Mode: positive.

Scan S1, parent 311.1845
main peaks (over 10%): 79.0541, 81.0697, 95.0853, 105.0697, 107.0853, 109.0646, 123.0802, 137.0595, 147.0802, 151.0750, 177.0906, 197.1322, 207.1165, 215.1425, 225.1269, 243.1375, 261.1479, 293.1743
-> Ion formula C17H27O5+; adduct and structure open. Confidence 1.00. tR 258 s.
Peak assignments: 79.0541 = C6H7+; 81.0697 = C6H9+; 95.0853 = C7H11+; 105.0697 = C8H9+; 107.0853 = C8H11+; 109.0646 = C7H9O+; 123.0802 = C8H11O+; 137.0595 = C8H9O2+; 147.0802 = C10H11O+; 151.0750 = C9H11O2+; 177.0906 = C11H13O2+; 197.1322 = C15H17+; 207.1165 = C16H15+; 215.1425 = C15H19O+ (loss of C2H8O4); 225.1269 = C16H17O+ (loss of CH10O4); 243.1375 = C16H19O2+ (loss of CH8O3); 261.1479 = C16H21O3+ (loss of CH6O2); 293.1743 = C17H25O4+ (loss of H2O)

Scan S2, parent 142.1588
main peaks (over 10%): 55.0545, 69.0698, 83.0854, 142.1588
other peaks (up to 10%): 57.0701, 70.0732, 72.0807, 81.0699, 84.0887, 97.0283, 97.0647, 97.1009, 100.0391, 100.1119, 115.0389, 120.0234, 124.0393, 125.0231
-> Ion formula C9H20N+; adduct and structure open. Confidence 1.00. tR 260 s.
Peak assignments: 55.0545 = C4H7+ (loss of C5H13N); 57.0701 = C4H9+ (loss of C5H11N); 69.0698 = C5H9+ (loss of C4H11N); 83.0854 = C6H11+ (loss of C3H9N); 97.1009 = C7H13+ (loss of C2H7N); 142.1588 = C9H20N+ precursor

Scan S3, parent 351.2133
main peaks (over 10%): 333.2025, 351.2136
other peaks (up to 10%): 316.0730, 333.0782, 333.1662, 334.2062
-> Ion formula C18H32NaO5+; adduct and structure open. Confidence 0.91. tR 261 s.
Ranked candidates for C18H32O5 [M+Na]+: 16-epi-16-F1t-PhytoP, CCC(O)C=CC1C(O)CC(O)C1CCCCCCCC(=O)O, p=9%; Gliomasolide E, CCCCCC1CCCC(O)CC(O)CC(O)CC=CC(=O)O1, p=4%; not listed, p=87%
Peak assignments: 333.2025 = C18H30NaO4+ (loss of H2O); 351.2136 = C18H32NaO5+ precursor

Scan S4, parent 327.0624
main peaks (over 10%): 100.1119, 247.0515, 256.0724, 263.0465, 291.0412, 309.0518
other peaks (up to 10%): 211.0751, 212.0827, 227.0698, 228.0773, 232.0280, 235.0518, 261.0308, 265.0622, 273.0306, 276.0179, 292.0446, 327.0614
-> Ion C15H16ClO6+, likely [M+H]+ of C15H15ClO6; structure open. Confidence 0.97. tR 261 s.
Peak assignments: 227.0698 = C14H11O3+ (loss of CH5ClO3); 247.0515 = C14H12ClO2+ (loss of CH4O4); 256.0724 = C15H12O4+•; 263.0465 = C14H12ClO3+ (loss of CH2O2 + H2O); 265.0622 = C14H14ClO3+ (loss of CH2O3); 273.0306 = C15H10ClO3+ (loss of 3 H2O); 291.0412 = C15H12ClO4+ (loss of 2 H2O); 309.0518 = C15H14ClO5+ (loss of H2O); 327.0614 = C15H16ClO6+ precursor

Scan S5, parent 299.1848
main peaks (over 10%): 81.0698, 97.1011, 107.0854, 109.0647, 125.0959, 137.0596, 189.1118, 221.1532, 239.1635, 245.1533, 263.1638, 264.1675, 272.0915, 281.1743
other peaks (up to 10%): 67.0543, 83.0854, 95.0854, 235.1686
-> Ion formula C16H27O5+; adduct and structure open. Confidence 0.99. tR 261 s.
Peak assignments: 67.0543 = C5H7+; 81.0698 = C6H9+; 83.0854 = C6H11+; 95.0854 = C7H11+; 97.1011 = C7H13+; 107.0854 = C8H11+; 109.0647 = C7H9O+; 125.0959 = C8H13O+; 137.0596 = C8H9O2+; 189.1118 = C9H17O4+; 221.1532 = C14H21O2+ (loss of C2H6O3); 235.1686 = C15H23O2+ (loss of CH2O2 + H2O); 239.1635 = C14H23O3+ (loss of C2H4O2); 245.1533 = C16H21O2+ (loss of 3 H2O); 263.1638 = C16H23O3+ (loss of 2 H2O); 281.1743 = C16H25O4+ (loss of H2O)

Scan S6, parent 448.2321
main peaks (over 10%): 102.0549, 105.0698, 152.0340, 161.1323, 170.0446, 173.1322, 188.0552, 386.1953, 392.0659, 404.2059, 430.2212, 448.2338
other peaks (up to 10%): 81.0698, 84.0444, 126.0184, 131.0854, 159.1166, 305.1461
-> Best ion formula, uncertain: C24H34NO7+. Confidence 0.58. tR 262 s.
Peak assignments: 81.0698 = C6H9+; 84.0444 = C4H6NO+; 102.0549 = C4H8NO2+; 105.0698 = C8H9+; 126.0184 = C5H4NO3+; 131.0854 = C10H11+; 152.0340 = C7H6NO3+; 159.1166 = C12H15+; 161.1323 = C12H17+; 170.0446 = C7H8NO4+; 173.1322 = C13H17+; 188.0552 = C7H10NO5+; 386.1953 = C22H28NO5+ (loss of C2H6O2); 404.2059 = C22H30NO6+ (loss of C2H4O); 430.2212 = C24H32NO6+ (loss of H2O); 448.2338 = C24H34NO7+ precursor

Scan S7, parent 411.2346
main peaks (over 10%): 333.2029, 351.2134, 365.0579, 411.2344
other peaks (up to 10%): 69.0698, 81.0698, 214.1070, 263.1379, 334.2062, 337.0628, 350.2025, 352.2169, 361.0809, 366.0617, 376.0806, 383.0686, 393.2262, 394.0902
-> Ion formula C20H36NaO7+; adduct and structure open. Confidence 0.94. tR 264 s.
Peak assignments: 69.0698 = C5H9+; 81.0698 = C6H9+; 333.2029 = C18H30NaO4+ (loss of C2H6O3); 351.2134 = C18H32NaO5+ (loss of C2H4O2); 411.2344 = C20H36NaO7+ precursor

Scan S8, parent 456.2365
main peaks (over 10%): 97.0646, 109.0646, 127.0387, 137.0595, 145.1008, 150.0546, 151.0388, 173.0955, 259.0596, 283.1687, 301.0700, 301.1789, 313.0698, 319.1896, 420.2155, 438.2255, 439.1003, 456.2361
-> Best ion formula, uncertain: C26H34NO6+. Confidence 0.59. tR 265 s.
Peak assignments: 97.0646 = C6H9O+; 109.0646 = C7H9O+; 127.0387 = C6H7O3+; 137.0595 = C8H9O2+; 145.1008 = C11H13+; 150.0546 = C8H8NO2+; 151.0388 = C8H7O3+; 173.0955 = C12H13O+; 259.0596 = C14H11O5+; 283.1687 = C19H23O2+; 301.0700 = C16H13O6+; 301.1789 = C19H25O3+; 313.0698 = C17H13O6+; 319.1896 = C19H27O4+; 420.2155 = C26H30NO4+ (loss of 2 H2O); 438.2255 = C26H32NO5+ (loss of H2O); 456.2361 = C26H34NO6+ precursor

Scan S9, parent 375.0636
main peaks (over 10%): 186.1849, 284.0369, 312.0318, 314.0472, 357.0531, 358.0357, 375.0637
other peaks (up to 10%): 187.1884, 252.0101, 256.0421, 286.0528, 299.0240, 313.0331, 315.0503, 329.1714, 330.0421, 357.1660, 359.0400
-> Ion C17H15N2O6S+, likely [M+H]+ of C17H14N2O6S; structure open. Confidence 0.98. tR 265 s.
Peak assignments: 256.0421 = C14H10NO2S+; 284.0369 = C15H10NO3S+ (loss of C2H5NO3); 286.0528 = C15H12NO3S+ (loss of C2H3NO3); 312.0318 = C16H10NO4S+ (loss of CH5NO2); 314.0472 = C16H12NO4S+ (loss of CH3NO2); 330.0421 = C16H12NO5S+ (loss of CH3NO); 357.0531 = C17H13N2O5S+ (loss of H2O); 375.0637 = C17H15N2O6S+ precursor

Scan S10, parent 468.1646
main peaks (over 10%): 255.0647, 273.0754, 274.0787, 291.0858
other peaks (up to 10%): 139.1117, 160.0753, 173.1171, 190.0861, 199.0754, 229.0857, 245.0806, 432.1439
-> Ion formula C25H26NO8+; adduct and structure open. Confidence 0.96. tR 267 s.
Peak assignments: 160.0753 = C10H10NO+; 229.0857 = C14H13O3+; 255.0647 = C15H11O4+; 273.0754 = C15H13O5+; 291.0858 = C15H15O6+

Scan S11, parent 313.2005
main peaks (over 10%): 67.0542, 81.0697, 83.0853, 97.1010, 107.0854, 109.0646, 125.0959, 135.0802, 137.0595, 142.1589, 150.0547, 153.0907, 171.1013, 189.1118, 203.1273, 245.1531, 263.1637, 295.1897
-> Ion formula C17H29O5+; adduct and structure open. Confidence 0.99. tR 267 s.
Peak assignments: 67.0542 = C5H7+; 81.0697 = C6H9+; 83.0853 = C6H11+; 97.1010 = C7H13+; 107.0854 = C8H11+; 109.0646 = C7H9O+; 125.0959 = C8H13O+; 135.0802 = C9H11O+; 137.0595 = C8H9O2+; 153.0907 = C9H13O2+; 171.1013 = C9H15O3+; 189.1118 = C9H17O4+; 203.1273 = C10H19O4+; 245.1531 = C16H21O2+ (loss of CH8O3); 263.1637 = C16H23O3+ (loss of CH6O2); 295.1897 = C17H27O4+ (loss of H2O)

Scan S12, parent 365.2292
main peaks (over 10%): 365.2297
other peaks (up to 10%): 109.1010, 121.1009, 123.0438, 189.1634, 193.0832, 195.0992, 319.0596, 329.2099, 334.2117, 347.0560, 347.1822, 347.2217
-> Ion formula C19H34NaO5+; adduct and structure open. This ion alone may not settle the call. Confidence 0.91. tR 268 s.
Peak assignments: 109.1010 = C8H13+; 123.0438 = C7H7O2+; 189.1634 = C14H21+; 193.0832 = C9H14NaO3+; 195.0992 = C9H16NaO3+; 365.2297 = C19H34NaO5+ precursor

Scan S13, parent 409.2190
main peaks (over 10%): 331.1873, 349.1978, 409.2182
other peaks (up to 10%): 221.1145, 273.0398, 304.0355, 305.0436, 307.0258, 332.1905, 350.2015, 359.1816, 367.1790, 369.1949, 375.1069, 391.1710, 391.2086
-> Ion C20H34NaO7+, likely [M+Na]+ of C20H34O7; structure open. Confidence 0.98. tR 269 s.
Peak assignments: 331.1873 = C18H28NaO4+ (loss of C2H6O3); 349.1978 = C18H30NaO5+ (loss of C2H4O2); 391.2086 = C20H32NaO6+ (loss of H2O); 409.2182 = C20H34NaO7+ precursor

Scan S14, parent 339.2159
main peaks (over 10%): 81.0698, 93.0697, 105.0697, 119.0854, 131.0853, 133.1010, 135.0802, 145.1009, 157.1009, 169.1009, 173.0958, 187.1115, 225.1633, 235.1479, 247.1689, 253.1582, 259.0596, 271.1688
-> Ion C19H31O5+, likely [M+H]+ of C19H30O5; structure open. Confidence 0.92. tR 269 s.
Peak assignments: 81.0698 = C6H9+; 93.0697 = C7H9+; 105.0697 = C8H9+; 119.0854 = C9H11+; 131.0853 = C10H11+; 133.1010 = C10H13+; 135.0802 = C9H11O+; 145.1009 = C11H13+; 157.1009 = C12H13+; 169.1009 = C13H13+; 173.0958 = C12H13O+; 225.1633 = C17H21+; 235.1479 = C18H19+; 247.1689 = C16H23O2+ (loss of C3H8O3); 253.1582 = C18H21O+ (loss of CH10O4); 271.1688 = C18H23O2+ (loss of CH8O3)

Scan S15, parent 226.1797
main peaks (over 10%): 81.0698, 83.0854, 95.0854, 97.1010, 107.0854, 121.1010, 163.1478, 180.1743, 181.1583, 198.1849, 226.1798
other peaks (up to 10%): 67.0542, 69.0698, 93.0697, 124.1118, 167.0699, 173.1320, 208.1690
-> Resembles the [M+H-H2O]+ spectrum of FA 13:1;O2 (m/z 227.1642); the precursor differs by +HN -O. That gives C13H24NO2+. The formula is firmer than the structure. tR 273 s.
Peak assignments: 67.0542 = C5H7+; 69.0698 = C5H9+; 81.0698 = C6H9+; 83.0854 = C6H11+; 93.0697 = C7H9+; 95.0854 = C7H11+; 97.1010 = C7H13+; 107.0854 = C8H11+; 124.1118 = C8H14N+; 163.1478 = C12H19+ (loss of CH5NO2); 180.1743 = C12H22N+ (loss of CH2O2); 181.1583 = C12H21O+ (loss of CH3NO); 226.1798 = C13H24NO2+ precursor

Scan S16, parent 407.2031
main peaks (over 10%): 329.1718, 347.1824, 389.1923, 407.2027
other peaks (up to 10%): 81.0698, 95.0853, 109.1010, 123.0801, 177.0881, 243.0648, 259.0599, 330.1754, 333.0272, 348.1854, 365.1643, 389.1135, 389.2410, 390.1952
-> Ion C20H32NaO7+, likely [M+Na]+ of C20H32O7; structure open. Confidence 0.98. tR 273 s.
Peak assignments: 81.0698 = C6H9+; 95.0853 = C7H11+; 109.1010 = C8H13+; 123.0801 = C8H11O+; 177.0881 = C9H14NaO2+; 329.1718 = C18H26NaO4+ (loss of C2H6O3); 347.1824 = C18H28NaO5+ (loss of C2H4O2); 389.1923 = C20H30NaO6+ (loss of H2O); 407.2027 = C20H32NaO7+ precursor

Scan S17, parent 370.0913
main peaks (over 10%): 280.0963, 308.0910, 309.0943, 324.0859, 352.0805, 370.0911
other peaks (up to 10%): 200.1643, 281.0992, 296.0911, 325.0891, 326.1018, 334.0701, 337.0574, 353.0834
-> Ion formula C19H16NO7+; adduct and structure open. Confidence 0.99. tR 276 s.
Peak assignments: 280.0963 = C17H14NO3+ (loss of C2H2O4); 308.0910 = C18H14NO4+ (loss of CH2O3); 324.0859 = C18H14NO5+ (loss of CH2O2); 352.0805 = C19H14NO6+ (loss of H2O); 370.0911 = C19H16NO7+ precursor

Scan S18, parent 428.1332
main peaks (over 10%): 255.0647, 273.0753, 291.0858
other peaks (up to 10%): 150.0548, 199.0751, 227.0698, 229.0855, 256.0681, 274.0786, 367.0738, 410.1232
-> Ion formula C22H22NO8+; adduct and structure open. Confidence 0.98. tR 277 s.
Peak assignments: 229.0855 = C14H13O3+; 255.0647 = C15H11O4+; 273.0753 = C15H13O5+; 291.0858 = C15H15O6+

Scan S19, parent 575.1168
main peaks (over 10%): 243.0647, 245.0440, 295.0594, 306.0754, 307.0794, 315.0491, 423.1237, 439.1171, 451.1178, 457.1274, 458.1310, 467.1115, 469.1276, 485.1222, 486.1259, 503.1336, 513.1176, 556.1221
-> Ion C30H23O12+, likely [M+H]+ of C30H22O12; structure open. Confidence 0.96. tR 277 s.
Peak assignments: 243.0647 = C14H11O4+; 245.0440 = C13H9O5+; 295.0594 = C17H11O5+; 315.0491 = C16H11O7+; 439.1171 = C27H19O6+; 451.1178 = C28H19O6+; 457.1274 = C27H21O7+; 467.1115 = C28H19O7+; 469.1276 = C28H21O7+; 485.1222 = C28H21O8+ (loss of C2H2O4); 503.1336 = C28H23O9+ (loss of C2O3); 513.1176 = C29H21O9+ (loss of CH2O3)

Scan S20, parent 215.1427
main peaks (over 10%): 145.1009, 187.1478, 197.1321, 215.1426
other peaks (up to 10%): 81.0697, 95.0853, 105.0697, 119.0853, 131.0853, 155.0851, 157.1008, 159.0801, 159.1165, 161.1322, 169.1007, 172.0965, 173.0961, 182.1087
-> Ion formula C15H19O+; adduct and structure open. Confidence 1.00. tR 277 s.
Peak assignments: 81.0697 = C6H9+; 95.0853 = C7H11+; 105.0697 = C8H9+; 119.0853 = C9H11+ (loss of C6H8O); 131.0853 = C10H11+ (loss of C5H8O); 145.1009 = C11H13+ (loss of C4H6O); 155.0851 = C12H11+ (loss of C3H8O); 157.1008 = C12H13+ (loss of C3H6O); 159.0801 = C11H11O+ (loss of C4H8); 159.1165 = C12H15+ (loss of C3H4O); 161.1322 = C12H17+ (loss of C3H2O); 169.1007 = C13H13+ (loss of C2H6O); 173.0961 = C12H13O+ (loss of C3H6); 182.1087 = C14H14+•; 187.1478 = C14H19+ (loss of CO); 197.1321 = C15H17+ (loss of H2O); 215.1426 = C15H19O+ precursor

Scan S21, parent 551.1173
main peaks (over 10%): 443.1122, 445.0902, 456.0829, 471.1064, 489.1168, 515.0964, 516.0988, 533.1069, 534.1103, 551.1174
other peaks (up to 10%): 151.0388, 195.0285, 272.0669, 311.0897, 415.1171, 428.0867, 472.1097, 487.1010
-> Ion formula C28H23O12+; adduct and structure open. Confidence 0.93. tR 280 s.
Peak assignments: 151.0388 = C8H7O3+; 195.0285 = C9H7O5+; 415.1171 = C25H19O6+; 443.1122 = C26H19O7+; 445.0902 = C25H17O8+; 456.0829 = C26H16O8+•; 471.1064 = C27H19O8+ (loss of CH4O4); 487.1010 = C27H19O9+ (loss of CH2O2 + H2O); 489.1168 = C27H21O9+ (loss of CH2O3); 515.0964 = C28H19O10+ (loss of 2 H2O); 533.1069 = C28H21O11+ (loss of H2O); 551.1174 = C28H23O12+ precursor

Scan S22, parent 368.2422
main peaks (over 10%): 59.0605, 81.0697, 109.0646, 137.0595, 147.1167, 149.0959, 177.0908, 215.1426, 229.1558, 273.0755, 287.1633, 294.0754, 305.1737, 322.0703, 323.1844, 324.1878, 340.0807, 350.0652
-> Ion C20H34NO5+, likely [M+NH4]+ of C20H30O5; structure open. Confidence 0.90. tR 280 s.
Peak assignments: 81.0697 = C6H9+; 109.0646 = C7H9O+; 137.0595 = C8H9O2+; 147.1167 = C11H15+; 149.0959 = C10H13O+; 177.0908 = C11H13O2+; 287.1633 = C18H23O3+ (loss of C2H11NO2); 305.1737 = C18H25O4+ (loss of C2H9NO); 323.1844 = C18H27O5+ (loss of C2H7N)

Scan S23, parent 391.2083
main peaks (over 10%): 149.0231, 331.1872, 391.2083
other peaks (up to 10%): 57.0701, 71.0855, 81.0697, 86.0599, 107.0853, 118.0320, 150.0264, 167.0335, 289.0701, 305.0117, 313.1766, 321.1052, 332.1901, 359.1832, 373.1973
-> Ion C20H32NaO6+, likely [M+Na]+ of C20H32O6; structure open. Confidence 0.97. tR 280 s.
Peak assignments: 57.0701 = C4H9+; 71.0855 = C5H11+; 149.0231 = C8H5O3+; 167.0335 = C8H7O4+; 313.1766 = C18H26NaO3+ (loss of C2H6O3); 331.1872 = C18H28NaO4+ (loss of C2H4O2); 373.1973 = C20H30NaO5+ (loss of H2O); 391.2083 = C20H32NaO6+ precursor

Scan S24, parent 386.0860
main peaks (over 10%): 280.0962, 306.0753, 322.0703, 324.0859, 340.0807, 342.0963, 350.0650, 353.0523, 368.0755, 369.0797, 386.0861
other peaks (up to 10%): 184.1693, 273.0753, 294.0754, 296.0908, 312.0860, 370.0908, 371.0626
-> Ion C19H16NO8+, likely [M+H]+ of C19H15NO8; structure open. Confidence 0.84. tR 281 s.
Peak assignments: 273.0753 = C15H13O5+; 280.0962 = C17H14NO3+; 294.0754 = C17H12NO4+ (loss of C2H4O4); 296.0908 = C17H14NO4+ (loss of C2H2O4); 306.0753 = C18H12NO4+ (loss of CH4O4); 312.0860 = C17H14NO5+ (loss of C2H2O3); 322.0703 = C18H12NO5+ (loss of CH2O2 + H2O); 324.0859 = C18H14NO5+ (loss of CH2O3); 340.0807 = C18H14NO6+ (loss of CH2O2); 342.0963 = C18H16NO6+ (loss of CO2); 350.0650 = C19H12NO6+ (loss of 2 H2O); 353.0523 = C18H11NO7+•; 368.0755 = C19H14NO7+ (loss of H2O); 386.0861 = C19H16NO8+ precursor

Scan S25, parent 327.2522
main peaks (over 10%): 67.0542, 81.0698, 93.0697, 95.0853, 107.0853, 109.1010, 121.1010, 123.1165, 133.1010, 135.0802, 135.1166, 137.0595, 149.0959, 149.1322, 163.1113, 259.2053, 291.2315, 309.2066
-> Ion C19H35O4+, likely [M+H]+ of C19H34O4; structure open. Confidence 0.91. tR 282 s.
Peak assignments: 67.0542 = C5H7+; 81.0698 = C6H9+; 93.0697 = C7H9+; 95.0853 = C7H11+; 107.0853 = C8H11+; 109.1010 = C8H13+; 123.1165 = C9H15+; 133.1010 = C10H13+; 135.0802 = C9H11O+; 135.1166 = C10H15+; 137.0595 = C8H9O2+; 149.0959 = C10H13O+; 149.1322 = C11H17+; 163.1113 = C11H15O+; 259.2053 = C18H27O+ (loss of CH8O3); 291.2315 = C19H31O2+ (loss of 2 H2O)

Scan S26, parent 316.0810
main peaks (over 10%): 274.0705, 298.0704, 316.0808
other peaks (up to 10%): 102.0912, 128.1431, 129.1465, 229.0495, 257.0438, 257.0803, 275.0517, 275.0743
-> Best ion formula, uncertain: C16H14NO6+. Confidence 0.66. tR 285 s.
Peak assignments: 257.0438 = C14H9O5+ (loss of C2H5NO); 257.0803 = C15H13O4+ (loss of CHNO2); 274.0705 = C14H12NO5+ (loss of C2H2O); 298.0704 = C16H12NO5+ (loss of H2O); 316.0808 = C16H14NO6+ precursor

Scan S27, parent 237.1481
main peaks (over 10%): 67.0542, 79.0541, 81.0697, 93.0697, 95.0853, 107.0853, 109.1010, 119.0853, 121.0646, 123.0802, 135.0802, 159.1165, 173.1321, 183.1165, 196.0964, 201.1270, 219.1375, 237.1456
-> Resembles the [M+H-2H2O]+ spectrum of FA 18:2;O3 (m/z 293.2111); the precursor differs by -C4H8. That gives C14H21O3+. The formula is firmer than the structure. tR 287 s.
Peak assignments: 67.0542 = C5H7+; 79.0541 = C6H7+; 81.0697 = C6H9+; 93.0697 = C7H9+; 95.0853 = C7H11+; 107.0853 = C8H11+; 109.1010 = C8H13+; 119.0853 = C9H11+; 121.0646 = C8H9O+; 123.0802 = C8H11O+; 135.0802 = C9H11O+; 159.1165 = C12H15+ (loss of C2H6O3); 173.1321 = C13H17+ (loss of CH2O2 + H2O); 183.1165 = C14H15+ (loss of 3 H2O); 201.1270 = C14H17O+ (loss of 2 H2O); 219.1375 = C14H19O2+ (loss of H2O); 237.1456 = C14H21O3+ precursor

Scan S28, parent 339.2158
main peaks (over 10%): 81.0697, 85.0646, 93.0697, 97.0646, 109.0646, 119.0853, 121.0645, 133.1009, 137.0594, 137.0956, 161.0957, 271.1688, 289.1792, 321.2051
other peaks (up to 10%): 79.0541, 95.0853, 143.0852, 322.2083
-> Ion formula C19H31O5+; adduct and structure open. Confidence 1.00. tR 290 s.
Peak assignments: 79.0541 = C6H7+; 81.0697 = C6H9+; 85.0646 = C5H9O+; 93.0697 = C7H9+; 95.0853 = C7H11+; 97.0646 = C6H9O+; 109.0646 = C7H9O+; 119.0853 = C9H11+; 121.0645 = C8H9O+; 133.1009 = C10H13+; 137.0594 = C8H9O2+; 137.0956 = C9H13O+; 143.0852 = C11H11+; 161.0957 = C11H13O+; 271.1688 = C18H23O2+ (loss of CH8O3); 289.1792 = C18H25O3+ (loss of CH6O2); 321.2051 = C19H29O4+ (loss of H2O)

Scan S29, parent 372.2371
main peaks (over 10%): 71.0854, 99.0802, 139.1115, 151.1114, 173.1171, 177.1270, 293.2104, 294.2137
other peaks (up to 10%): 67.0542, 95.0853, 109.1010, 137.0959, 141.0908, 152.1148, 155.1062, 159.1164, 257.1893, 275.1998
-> Ion formula C19H34NO6+; adduct and structure open. This ion alone may not settle the call. Confidence 0.95. tR 294 s.
Peak assignments: 71.0854 = C5H11+; 95.0853 = C7H11+; 99.0802 = C6H11O+; 109.1010 = C8H13+; 139.1115 = C9H15O+; 151.1114 = C10H15O+; 155.1062 = C9H15O2+; 159.1164 = C12H15+; 173.1171 = C9H17O3+; 177.1270 = C12H17O+; 275.1998 = C18H27O2+ (loss of CH7NO4); 293.2104 = C18H29O3+ (loss of CH5NO3)

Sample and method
Species: Alternaria
MS platform: Q Exactive
Sample: method: C18 reverse phase, positive ESI, Q Exactive; extract: ethyl acetate; time: 3 weeks; material: fungal culture extract
Data set: Chemical and Genetic Fungal Diversity
Tags: LCMS, ALTERNARIA
Repository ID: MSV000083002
